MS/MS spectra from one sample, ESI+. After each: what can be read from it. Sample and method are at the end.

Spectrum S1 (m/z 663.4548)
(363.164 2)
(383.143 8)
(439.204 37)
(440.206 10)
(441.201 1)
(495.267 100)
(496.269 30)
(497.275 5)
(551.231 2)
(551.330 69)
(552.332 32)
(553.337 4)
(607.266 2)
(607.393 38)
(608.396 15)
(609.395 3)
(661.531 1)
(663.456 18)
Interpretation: Assigned ions: 551.330 C34H48O4P+, 495.267 C30H40O4P+. Tris(2,4-di-tert-butylphenyl)phosphate, C42H63O4P, [M+H]+, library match (level 2). SMILES CC(C)(C)c1ccc(OP(=O)(Oc2ccc(C(C)(C)C)cc2C(C)(C)C)Oc2ccc(C(C)(C)C)cc2C(C)(C)C)c(C(C)(C)C)c1. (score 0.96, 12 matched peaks). Observed at 708 s.

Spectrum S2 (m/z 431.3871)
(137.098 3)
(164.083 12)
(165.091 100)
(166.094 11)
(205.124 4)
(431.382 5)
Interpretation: alpha-Tocopherol, Cc1c(C)c2c(c(C)c1O)CCC(C)(CCCC(C)CCCC(C)CCCC(C)C)O2 or a close isomer (C29H50O2, [M+H]+). Estimated probability 0.94. Observed at 820 s.

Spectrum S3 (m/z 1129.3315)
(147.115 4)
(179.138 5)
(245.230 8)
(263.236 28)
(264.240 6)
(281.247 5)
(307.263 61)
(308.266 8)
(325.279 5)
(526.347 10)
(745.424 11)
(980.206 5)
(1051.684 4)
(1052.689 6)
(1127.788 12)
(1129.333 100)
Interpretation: Unassigned. Observed at 778 s.

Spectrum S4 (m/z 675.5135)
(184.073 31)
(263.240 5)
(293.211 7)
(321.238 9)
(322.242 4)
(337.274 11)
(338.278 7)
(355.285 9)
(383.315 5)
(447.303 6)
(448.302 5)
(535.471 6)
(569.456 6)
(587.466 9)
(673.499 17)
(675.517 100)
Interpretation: Unassigned. Observed at 694 s.

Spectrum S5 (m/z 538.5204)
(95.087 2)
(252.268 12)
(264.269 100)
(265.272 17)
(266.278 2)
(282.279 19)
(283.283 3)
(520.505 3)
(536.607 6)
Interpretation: Fragment formulas: 282.279 C18H36NO+, 264.269 C18H34N+. Fragments are those of a ceramide. Mass fits Cer 18:1;O2/16:0, C34H67NO3, as [M+H]+. Observed at 679 s.

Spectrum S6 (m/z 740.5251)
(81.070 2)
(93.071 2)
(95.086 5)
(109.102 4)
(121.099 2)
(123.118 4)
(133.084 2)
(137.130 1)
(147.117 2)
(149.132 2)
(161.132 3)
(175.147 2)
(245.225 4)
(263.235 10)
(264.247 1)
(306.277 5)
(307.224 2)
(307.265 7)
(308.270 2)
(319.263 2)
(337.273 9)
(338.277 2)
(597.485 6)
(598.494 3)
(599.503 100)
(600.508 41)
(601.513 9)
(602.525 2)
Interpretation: Peaks explained: 599.503 C39H67O4+, 597.485 C32H70O7P+, 337.273 C21H37O3+, 307.265 C20H35O2+, 109.102 C8H13+, 95.086 C7H11+. phosphatidylethanolamine; PE 36:4; C41H74NO8P; [M+H]+. Observed at 654 s.

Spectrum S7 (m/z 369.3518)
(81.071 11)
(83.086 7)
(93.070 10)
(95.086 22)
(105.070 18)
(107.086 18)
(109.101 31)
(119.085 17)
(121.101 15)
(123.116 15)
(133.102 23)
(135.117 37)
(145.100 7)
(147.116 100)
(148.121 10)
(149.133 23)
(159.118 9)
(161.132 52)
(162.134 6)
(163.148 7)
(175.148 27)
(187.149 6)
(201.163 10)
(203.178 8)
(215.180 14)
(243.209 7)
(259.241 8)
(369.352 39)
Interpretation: The ion is C27H45+. Likely class: Steroids and steroid derivatives. Estimated probability 1.00. Observed at 662 s.

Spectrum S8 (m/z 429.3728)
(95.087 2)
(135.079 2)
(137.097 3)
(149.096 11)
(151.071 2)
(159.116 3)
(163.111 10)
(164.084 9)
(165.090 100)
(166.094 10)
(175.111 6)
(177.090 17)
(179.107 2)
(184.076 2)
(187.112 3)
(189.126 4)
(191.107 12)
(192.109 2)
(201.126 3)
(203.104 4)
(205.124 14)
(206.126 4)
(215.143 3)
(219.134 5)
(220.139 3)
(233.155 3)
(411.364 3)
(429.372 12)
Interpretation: Fragment formulas: 191.107 C12H15O2+, 165.090 C10H13O2+, 149.096 C10H13O+. The ion is C29H49O2+. Likely class: Prenol lipids. Estimated probability 0.98. Observed at 794 s.
Candidates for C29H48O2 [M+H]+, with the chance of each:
  26% Cc1c(C)c2c(c(C)c1O)CCC(C)(C=CCC(C)CCCC(C)CCCC(C)C)O2
  74% not listed

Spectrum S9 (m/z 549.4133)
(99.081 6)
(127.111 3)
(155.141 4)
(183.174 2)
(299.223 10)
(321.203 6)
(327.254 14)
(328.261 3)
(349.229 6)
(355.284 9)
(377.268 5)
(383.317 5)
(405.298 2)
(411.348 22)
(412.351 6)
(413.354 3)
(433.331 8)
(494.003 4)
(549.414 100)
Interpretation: Fragments: 411.348 C25H47O4+, 327.254 C19H35O4+. Tentative composition C31H58NaO6+. Observed at 672 s.

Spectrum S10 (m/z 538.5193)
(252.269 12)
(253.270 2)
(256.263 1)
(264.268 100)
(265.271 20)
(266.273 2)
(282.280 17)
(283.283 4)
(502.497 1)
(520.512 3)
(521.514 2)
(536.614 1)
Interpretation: Assigned ions: 282.280 C18H36NO+, 264.268 C18H34N+, 252.269 C17H34N+. Cer 18:1;O2/16:0, C34H67NO3, [M+H]+; ceramide by its class-specific fragments. Observed at 677 s.

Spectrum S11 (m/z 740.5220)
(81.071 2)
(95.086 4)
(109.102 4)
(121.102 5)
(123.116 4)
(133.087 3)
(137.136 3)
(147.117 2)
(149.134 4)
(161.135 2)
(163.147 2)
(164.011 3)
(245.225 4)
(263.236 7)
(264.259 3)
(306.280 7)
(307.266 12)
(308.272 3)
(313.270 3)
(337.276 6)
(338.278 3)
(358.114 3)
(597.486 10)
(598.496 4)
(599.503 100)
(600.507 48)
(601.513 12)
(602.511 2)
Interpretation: Fragment formulas: 599.503 C39H67O4+, 306.280 C20H36NO+, 263.236 C18H31O+, 121.102 C9H13+. Level 3: PE 36:4 | C41H74NO8P | [M+H]+. Observed at 653 s.

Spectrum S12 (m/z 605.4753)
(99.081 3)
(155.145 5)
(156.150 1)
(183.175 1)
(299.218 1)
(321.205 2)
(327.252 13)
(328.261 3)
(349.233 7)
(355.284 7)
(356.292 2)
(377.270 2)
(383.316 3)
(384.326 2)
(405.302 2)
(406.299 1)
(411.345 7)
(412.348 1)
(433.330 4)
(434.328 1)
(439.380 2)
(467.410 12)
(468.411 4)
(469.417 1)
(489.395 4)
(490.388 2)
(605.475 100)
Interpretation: Fragment formulas: 467.410 C29H55O4+, 411.345 C23H48NaO4+. C35H66NaO6+; most likely C35H66O6 as [M+Na]+. No structure assigned. Estimated probability 0.98. Observed at 742 s.

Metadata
Source given for the study: food metagenome
MS platform: maXis
Sample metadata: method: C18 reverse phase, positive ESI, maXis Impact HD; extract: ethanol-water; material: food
Dataset: GFOP - Food - Plate1-26;28
